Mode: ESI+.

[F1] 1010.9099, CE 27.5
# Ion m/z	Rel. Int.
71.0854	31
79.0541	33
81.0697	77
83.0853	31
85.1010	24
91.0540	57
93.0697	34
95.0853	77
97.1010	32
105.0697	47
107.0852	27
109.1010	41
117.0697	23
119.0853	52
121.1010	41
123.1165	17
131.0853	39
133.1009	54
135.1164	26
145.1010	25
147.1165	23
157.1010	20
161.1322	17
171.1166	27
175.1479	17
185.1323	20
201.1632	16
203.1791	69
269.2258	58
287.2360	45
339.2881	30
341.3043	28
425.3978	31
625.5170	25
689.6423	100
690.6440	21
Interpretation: Lipid: TG 62:5 (C65H116O6, [M+NH4]+). Only the total of carbons and double bonds is known.
Fragment ions: 689.6423 C45H85O4+; 625.5170 C41H69O4+; 425.3978 C27H53O3+; 341.3043 C21H41O3+; 339.2881 C21H39O3+; 287.2360 C20H31O+; 269.2258 C20H29+; 203.1791 C15H23+; 201.1632 C15H21+; 185.1323 C14H17+; 175.1479 C13H19+; 171.1166 C13H15+; 161.1322 C12H17+; 157.1010 C12H13+; 147.1165 C11H15+; 145.1010 C11H13+; 135.1164 C10H15+; 133.1009 C10H13+; 131.0853 C10H11+; 123.1165 C9H15+; 121.1010 C9H13+; 119.0853 C9H11+; 117.0697 C9H9+; 109.1010 C8H13+; 107.0852 C8H11+; 105.0697 C8H9+; 97.1010 C7H13+; 95.0853 C7H11+; 93.0697 C7H9+; 91.0540 C7H7+; 85.1010 C6H13+; 83.0853 C6H11+; 81.0697 C6H9+; 79.0541 C6H7+; 71.0854 C5H11+

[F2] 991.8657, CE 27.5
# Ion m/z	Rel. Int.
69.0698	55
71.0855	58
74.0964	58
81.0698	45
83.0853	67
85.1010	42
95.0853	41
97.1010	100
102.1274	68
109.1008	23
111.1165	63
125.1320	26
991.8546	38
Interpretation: Best ion formula, uncertain: C63H116NaO6+.
Fragment ions: 991.8546 C63H116NaO6+ precursor; 125.1320 C9H17+; 111.1165 C8H15+; 109.1008 C8H13+; 97.1010 C7H13+; 95.0853 C7H11+; 85.1010 C6H13+; 83.0853 C6H11+; 81.0698 C6H9+; 71.0855 C5H11+; 69.0698 C5H9+

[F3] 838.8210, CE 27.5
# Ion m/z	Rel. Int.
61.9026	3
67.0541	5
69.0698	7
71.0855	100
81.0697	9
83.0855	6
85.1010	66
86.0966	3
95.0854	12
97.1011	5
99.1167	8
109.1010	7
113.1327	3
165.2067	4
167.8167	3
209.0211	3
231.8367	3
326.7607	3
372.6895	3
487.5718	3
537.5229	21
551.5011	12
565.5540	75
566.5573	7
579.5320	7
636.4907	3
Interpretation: Best ion formula, uncertain: C53H108NO5+.
Fragment ions: 565.5540 C37H73O3+; 537.5229 C35H69O3+; 109.1010 C8H13+; 99.1167 C7H15+; 97.1011 C7H13+; 95.0854 C7H11+; 85.1010 C6H13+; 83.0855 C6H11+; 81.0697 C6H9+; 71.0855 C5H11+; 69.0698 C5H9+; 67.0541 C5H7+

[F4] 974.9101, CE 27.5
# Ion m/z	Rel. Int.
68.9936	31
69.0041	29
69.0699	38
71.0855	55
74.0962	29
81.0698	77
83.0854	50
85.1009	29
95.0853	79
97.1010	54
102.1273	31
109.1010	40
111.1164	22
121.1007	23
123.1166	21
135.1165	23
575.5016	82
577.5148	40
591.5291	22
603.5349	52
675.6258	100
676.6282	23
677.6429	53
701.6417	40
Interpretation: Composition C62H120NO6+; not identified further. Likely class: Glycerolipids. Estimated probability 0.99.
Fragment ions: 701.6417 C46H85O4+; 677.6429 C44H85O4+; 675.6258 C44H83O4+; 603.5349 C39H71O4+; 575.5016 C37H67O4+; 135.1165 C10H15+; 123.1166 C9H15+; 121.1007 C9H13+; 111.1164 C8H15+; 109.1010 C8H13+; 97.1010 C7H13+; 95.0853 C7H11+; 85.1009 C6H13+; 83.0854 C6H11+; 81.0698 C6H9+; 71.0855 C5H11+; 69.0699 C5H9+

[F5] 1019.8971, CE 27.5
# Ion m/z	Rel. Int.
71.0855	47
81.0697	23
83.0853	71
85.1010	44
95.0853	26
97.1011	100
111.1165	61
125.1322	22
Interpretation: Best ion formula, uncertain: C65H120NaO6+.
Fragment ions: 125.1322 C9H17+; 111.1165 C8H15+; 97.1011 C7H13+; 95.0853 C7H11+; 85.1010 C6H13+; 83.0853 C6H11+; 81.0697 C6H9+; 71.0855 C5H11+

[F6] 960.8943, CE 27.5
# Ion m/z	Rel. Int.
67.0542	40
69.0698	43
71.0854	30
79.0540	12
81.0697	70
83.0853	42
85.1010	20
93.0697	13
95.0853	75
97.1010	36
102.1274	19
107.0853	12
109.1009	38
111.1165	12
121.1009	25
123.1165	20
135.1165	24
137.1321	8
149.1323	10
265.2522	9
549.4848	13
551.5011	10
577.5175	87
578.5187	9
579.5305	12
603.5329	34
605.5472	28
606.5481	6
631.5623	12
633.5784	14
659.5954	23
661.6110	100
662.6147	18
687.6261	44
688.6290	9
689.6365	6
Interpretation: Composition C61H118NO6+; not identified further. Likely class: Glycerolipids. Estimated probability 1.00.
Fragment ions: 687.6261 C45H83O4+; 661.6110 C43H81O4+; 659.5954 C43H79O4+; 603.5329 C39H71O4+; 577.5175 C37H69O4+; 551.5011 C35H67O4+; 265.2522 C18H33O+; 149.1323 C11H17+; 137.1321 C10H17+; 135.1165 C10H15+; 123.1165 C9H15+; 121.1009 C9H13+; 111.1165 C8H15+; 109.1009 C8H13+; 107.0853 C8H11+; 97.1010 C7H13+; 95.0853 C7H11+; 93.0697 C7H9+; 85.1010 C6H13+; 83.0853 C6H11+; 81.0697 C6H9+; 79.0540 C6H7+; 71.0854 C5H11+; 69.0698 C5H9+; 67.0542 C5H7+

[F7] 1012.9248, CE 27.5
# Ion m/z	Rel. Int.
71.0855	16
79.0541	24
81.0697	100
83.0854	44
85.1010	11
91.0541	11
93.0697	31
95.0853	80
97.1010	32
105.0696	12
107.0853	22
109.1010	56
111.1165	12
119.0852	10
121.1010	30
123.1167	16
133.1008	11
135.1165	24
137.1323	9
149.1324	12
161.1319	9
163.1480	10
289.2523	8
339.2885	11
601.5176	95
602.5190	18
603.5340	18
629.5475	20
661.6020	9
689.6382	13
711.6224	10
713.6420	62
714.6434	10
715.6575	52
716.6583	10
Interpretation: triacylglycerol; TG 62:4; C65H118O6; [M+NH4]+.
Fragment ions: 715.6575 C47H87O4+; 713.6420 C47H85O4+; 629.5475 C41H73O4+; 603.5340 C39H71O4+; 601.5176 C39H69O4+; 339.2885 C21H39O3+; 289.2523 C20H33O+; 163.1480 C12H19+; 161.1319 C12H17+; 149.1324 C11H17+; 137.1323 C10H17+; 135.1165 C10H15+; 133.1008 C10H13+; 123.1167 C9H15+; 121.1010 C9H13+; 119.0852 C9H11+; 111.1165 C8H15+; 109.1010 C8H13+; 107.0853 C8H11+; 105.0696 C8H9+; 97.1010 C7H13+; 95.0853 C7H11+; 93.0697 C7H9+; 91.0541 C7H7+; 85.1010 C6H13+; 83.0854 C6H11+; 81.0697 C6H9+; 79.0541 C6H7+; 71.0855 C5H11+

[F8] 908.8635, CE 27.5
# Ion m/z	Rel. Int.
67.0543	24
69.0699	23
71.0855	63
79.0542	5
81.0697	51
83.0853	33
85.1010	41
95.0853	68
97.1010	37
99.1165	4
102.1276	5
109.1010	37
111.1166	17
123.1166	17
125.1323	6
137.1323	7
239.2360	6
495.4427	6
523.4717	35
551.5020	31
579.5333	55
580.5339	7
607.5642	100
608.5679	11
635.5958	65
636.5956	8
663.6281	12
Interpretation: Level 3: TG 54:0 | C57H110O6 | [M+NH4]+. Sum composition; the individual chains are not resolved.
Fragment ions: 663.6281 C43H83O4+; 635.5958 C41H79O4+; 607.5642 C39H75O4+; 579.5333 C37H71O4+; 551.5020 C35H67O4+; 523.4717 C33H63O4+; 239.2360 C16H31O+; 137.1323 C10H17+; 125.1323 C9H17+; 123.1166 C9H15+; 111.1166 C8H15+; 109.1010 C8H13+; 102.1276 C6H16N+; 99.1165 C7H15+; 97.1010 C7H13+; 95.0853 C7H11+; 85.1010 C6H13+; 83.0853 C6H11+; 81.0697 C6H9+; 79.0542 C6H7+; 71.0855 C5H11+; 69.0699 C5H9+; 67.0543 C5H7+

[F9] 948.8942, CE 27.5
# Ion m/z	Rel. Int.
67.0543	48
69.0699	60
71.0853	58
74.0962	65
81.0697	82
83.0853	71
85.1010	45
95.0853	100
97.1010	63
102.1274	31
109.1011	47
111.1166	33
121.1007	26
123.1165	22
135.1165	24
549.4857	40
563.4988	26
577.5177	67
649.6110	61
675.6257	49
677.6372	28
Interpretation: Composition C60H118NO6+; not identified further. Likely class: Glycerolipids. Estimated probability 0.94.
Fragment ions: 675.6257 C44H83O4+; 649.6110 C42H81O4+; 577.5177 C37H69O4+; 549.4857 C35H65O4+; 135.1165 C10H15+; 123.1165 C9H15+; 121.1007 C9H13+; 111.1166 C8H15+; 109.1011 C8H13+; 97.1010 C7H13+; 95.0853 C7H11+; 85.1010 C6H13+; 83.0853 C6H11+; 81.0697 C6H9+; 71.0853 C5H11+; 69.0699 C5H9+; 67.0543 C5H7+

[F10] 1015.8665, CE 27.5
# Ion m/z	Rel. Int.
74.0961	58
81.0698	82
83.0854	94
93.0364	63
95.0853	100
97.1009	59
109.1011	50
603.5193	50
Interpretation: Best ion formula, uncertain: C65H116NaO6+.
Fragment ions: 109.1011 C8H13+; 97.1009 C7H13+; 95.0853 C7H11+; 83.0854 C6H11+; 81.0698 C6H9+

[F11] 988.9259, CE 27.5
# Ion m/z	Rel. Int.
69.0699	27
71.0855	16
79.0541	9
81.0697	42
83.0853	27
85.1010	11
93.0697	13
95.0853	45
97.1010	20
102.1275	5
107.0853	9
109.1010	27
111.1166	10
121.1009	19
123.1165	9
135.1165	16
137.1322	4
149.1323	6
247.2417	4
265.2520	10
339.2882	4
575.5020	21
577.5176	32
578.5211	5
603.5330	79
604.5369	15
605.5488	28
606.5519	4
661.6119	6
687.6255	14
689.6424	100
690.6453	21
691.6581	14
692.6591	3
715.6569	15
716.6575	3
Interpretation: Level 3: TG 60:2 | C63H118O6 | [M+NH4]+.
Fragment ions: 715.6569 C47H87O4+; 691.6581 C45H87O4+; 689.6424 C45H85O4+; 687.6255 C45H83O4+; 661.6119 C43H81O4+; 605.5488 C39H73O4+; 603.5330 C39H71O4+; 577.5176 C37H69O4+; 575.5020 C37H67O4+; 339.2882 C21H39O3+; 265.2520 C18H33O+; 149.1323 C11H17+; 135.1165 C10H15+; 123.1165 C9H15+; 121.1009 C9H13+; 111.1166 C8H15+; 109.1010 C8H13+; 107.0853 C8H11+; 102.1275 C6H16N+; 97.1010 C7H13+; 95.0853 C7H11+; 93.0697 C7H9+; 85.1010 C6H13+; 83.0853 C6H11+; 81.0697 C6H9+; 79.0541 C6H7+; 71.0855 C5H11+; 69.0699 C5H9+

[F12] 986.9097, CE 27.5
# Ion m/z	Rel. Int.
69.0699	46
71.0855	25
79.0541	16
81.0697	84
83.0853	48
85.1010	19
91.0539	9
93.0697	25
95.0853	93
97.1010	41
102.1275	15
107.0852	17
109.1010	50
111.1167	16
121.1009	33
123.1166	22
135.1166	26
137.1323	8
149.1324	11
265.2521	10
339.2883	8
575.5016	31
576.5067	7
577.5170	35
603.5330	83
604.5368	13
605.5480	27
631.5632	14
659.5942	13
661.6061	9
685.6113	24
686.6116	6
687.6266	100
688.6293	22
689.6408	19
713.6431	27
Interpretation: Composition C63H120NO6+; not identified further. Likely class: Glycerolipids. Estimated probability 1.00.
Fragment ions: 713.6431 C47H85O4+; 689.6408 C45H85O4+; 687.6266 C45H83O4+; 685.6113 C45H81O4+; 659.5942 C43H79O4+; 631.5632 C41H75O4+; 605.5480 C39H73O4+; 603.5330 C39H71O4+; 577.5170 C37H69O4+; 575.5016 C37H67O4+; 339.2883 C21H39O3+; 265.2521 C18H33O+; 149.1324 C11H17+; 137.1323 C10H17+; 135.1166 C10H15+; 123.1166 C9H15+; 121.1009 C9H13+; 111.1167 C8H15+; 109.1010 C8H13+; 107.0852 C8H11+; 97.1010 C7H13+; 95.0853 C7H11+; 93.0697 C7H9+; 91.0539 C7H7+; 85.1010 C6H13+; 83.0853 C6H11+; 81.0697 C6H9+; 79.0541 C6H7+; 71.0855 C5H11+; 69.0699 C5H9+

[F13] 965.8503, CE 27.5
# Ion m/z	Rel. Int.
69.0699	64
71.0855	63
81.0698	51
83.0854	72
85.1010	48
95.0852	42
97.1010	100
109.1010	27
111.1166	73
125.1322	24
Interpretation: Best ion formula, uncertain: C61H114NaO6+.
Fragment ions: 125.1322 C9H17+; 111.1166 C8H15+; 109.1010 C8H13+; 97.1010 C7H13+; 95.0852 C7H11+; 85.1010 C6H13+; 83.0854 C6H11+; 81.0698 C6H9+; 71.0855 C5H11+; 69.0699 C5H9+

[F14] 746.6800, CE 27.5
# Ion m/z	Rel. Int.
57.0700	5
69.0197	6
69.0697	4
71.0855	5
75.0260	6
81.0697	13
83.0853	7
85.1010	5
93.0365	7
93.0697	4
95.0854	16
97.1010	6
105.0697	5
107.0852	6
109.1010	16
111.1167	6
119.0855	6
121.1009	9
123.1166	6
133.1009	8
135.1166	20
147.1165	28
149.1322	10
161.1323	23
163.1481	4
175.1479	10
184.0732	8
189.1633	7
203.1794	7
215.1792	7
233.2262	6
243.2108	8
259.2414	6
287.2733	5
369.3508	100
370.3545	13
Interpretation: [M+NH4]+ of CE 24:4, C51H84O2 (rule-based lipid annotation).
Fragment ions: 369.3508 C27H45+; 287.2733 C21H35+; 259.2414 C19H31+; 243.2108 C18H27+; 233.2262 C17H29+; 215.1792 C16H23+; 203.1794 C15H23+; 189.1633 C14H21+; 175.1479 C13H19+; 163.1481 C12H19+; 161.1323 C12H17+; 149.1322 C11H17+; 147.1165 C11H15+; 135.1166 C10H15+; 133.1009 C10H13+; 123.1166 C9H15+; 121.1009 C9H13+; 119.0855 C9H11+; 111.1167 C8H15+; 109.1010 C8H13+; 107.0852 C8H11+; 105.0697 C8H9+; 97.1010 C7H13+; 95.0854 C7H11+; 93.0697 C7H9+; 85.1010 C6H13+; 83.0853 C6H11+; 81.0697 C6H9+; 71.0855 C5H11+; 69.0697 C5H9+; 57.0700 C4H9+

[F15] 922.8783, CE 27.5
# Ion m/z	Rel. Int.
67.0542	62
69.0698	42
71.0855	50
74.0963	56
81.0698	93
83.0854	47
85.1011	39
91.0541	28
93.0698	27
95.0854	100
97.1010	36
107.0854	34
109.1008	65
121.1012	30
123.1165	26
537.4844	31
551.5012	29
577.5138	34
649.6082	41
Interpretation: Composition C58H116NO6+; not identified further. Estimated probability 0.94.
Fragment ions: 551.5012 C35H67O4+; 123.1165 C9H15+; 121.1012 C9H13+; 109.1008 C8H13+; 107.0854 C8H11+; 97.1010 C7H13+; 95.0854 C7H11+; 93.0698 C7H9+; 91.0541 C7H7+; 85.1011 C6H13+; 83.0854 C6H11+; 81.0698 C6H9+; 71.0855 C5H11+; 69.0698 C5H9+; 67.0542 C5H7+

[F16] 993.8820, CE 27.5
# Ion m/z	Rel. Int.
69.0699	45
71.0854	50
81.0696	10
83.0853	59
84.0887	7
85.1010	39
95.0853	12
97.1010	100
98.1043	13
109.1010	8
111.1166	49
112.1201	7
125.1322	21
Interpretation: Best ion formula, uncertain: C63H118NaO6+.
Fragment ions: 125.1322 C9H17+; 111.1166 C8H15+; 109.1010 C8H13+; 97.1010 C7H13+; 95.0853 C7H11+; 85.1010 C6H13+; 83.0853 C6H11+; 81.0696 C6H9+; 71.0854 C5H11+; 69.0699 C5H9+

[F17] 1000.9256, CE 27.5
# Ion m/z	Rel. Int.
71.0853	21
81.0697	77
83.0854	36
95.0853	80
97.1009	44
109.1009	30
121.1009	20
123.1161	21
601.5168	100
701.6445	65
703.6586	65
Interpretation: [M+NH4]+ of TG 61:3, C64H118O6 (rule-based lipid annotation).
Fragment ions: 703.6586 C46H87O4+; 701.6445 C46H85O4+; 601.5168 C39H69O4+; 123.1161 C9H15+; 121.1009 C9H13+; 109.1009 C8H13+; 97.1009 C7H13+; 95.0853 C7H11+; 83.0854 C6H11+; 81.0697 C6H9+; 71.0853 C5H11+

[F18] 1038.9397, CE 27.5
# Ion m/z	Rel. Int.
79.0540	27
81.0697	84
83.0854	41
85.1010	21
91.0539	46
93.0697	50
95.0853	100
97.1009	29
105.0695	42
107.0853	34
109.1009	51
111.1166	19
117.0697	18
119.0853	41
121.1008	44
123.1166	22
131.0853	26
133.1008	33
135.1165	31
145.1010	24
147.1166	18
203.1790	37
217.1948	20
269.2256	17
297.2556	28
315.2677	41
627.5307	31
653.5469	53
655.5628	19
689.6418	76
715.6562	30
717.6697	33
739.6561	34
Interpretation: Best ion formula, uncertain: C67H124NO6+.
Fragment ions: 689.6418 C45H85O4+; 655.5628 C43H75O4+; 315.2677 C22H35O+; 269.2256 C20H29+; 217.1948 C16H25+; 203.1790 C15H23+; 147.1166 C11H15+; 145.1010 C11H13+; 135.1165 C10H15+; 133.1008 C10H13+; 131.0853 C10H11+; 123.1166 C9H15+; 121.1008 C9H13+; 119.0853 C9H11+; 117.0697 C9H9+; 111.1166 C8H15+; 109.1009 C8H13+; 107.0853 C8H11+; 105.0695 C8H9+; 97.1009 C7H13+; 95.0853 C7H11+; 93.0697 C7H9+; 91.0539 C7H7+; 85.1010 C6H13+; 83.0854 C6H11+; 81.0697 C6H9+; 79.0540 C6H7+
